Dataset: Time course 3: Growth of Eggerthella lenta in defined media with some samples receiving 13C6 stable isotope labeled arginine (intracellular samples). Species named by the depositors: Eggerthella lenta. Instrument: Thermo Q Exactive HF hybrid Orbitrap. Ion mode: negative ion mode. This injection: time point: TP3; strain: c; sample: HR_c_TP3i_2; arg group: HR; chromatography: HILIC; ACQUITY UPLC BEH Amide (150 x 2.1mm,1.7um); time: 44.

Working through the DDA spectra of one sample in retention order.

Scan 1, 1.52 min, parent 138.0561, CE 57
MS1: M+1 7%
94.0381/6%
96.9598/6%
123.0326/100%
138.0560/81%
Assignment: C7H8NO2-; most likely C7H9NO2 as [M-H]-. No structure assigned. (p = 0.91).
Peak formulas, by exact mass: m/z 123.0326 C6H5NO2-• | m/z 138.0560 precursor

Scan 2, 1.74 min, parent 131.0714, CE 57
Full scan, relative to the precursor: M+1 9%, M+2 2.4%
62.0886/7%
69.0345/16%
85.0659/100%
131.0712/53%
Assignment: Ion formula C6H11O3-; adduct and structure open. Class: Fatty Acyls. (p = 1.00).
Peak formulas, by exact mass: m/z 69.0345 C4H5O- (C2H6O2 lost) | m/z 85.0659 C5H9O- (CH2O2 lost) | m/z 131.0712 precursor

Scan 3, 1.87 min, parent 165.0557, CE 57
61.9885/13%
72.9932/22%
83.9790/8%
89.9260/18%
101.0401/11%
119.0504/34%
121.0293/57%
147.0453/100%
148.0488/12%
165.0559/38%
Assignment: Ion formula C9H9O3-; adduct and structure open. (p = 1.00).
Peak formulas, by exact mass: m/z 72.9932 C2HO3- (C7H8 lost) | m/z 101.0401 C8H5- (CH2O2 + H2O lost) | m/z 119.0504 C8H7O- (CH2O2 lost) | m/z 121.0293 C7H5O2- (C2H4O lost) | m/z 147.0453 C9H7O2- (H2O lost) | m/z 165.0559 precursor
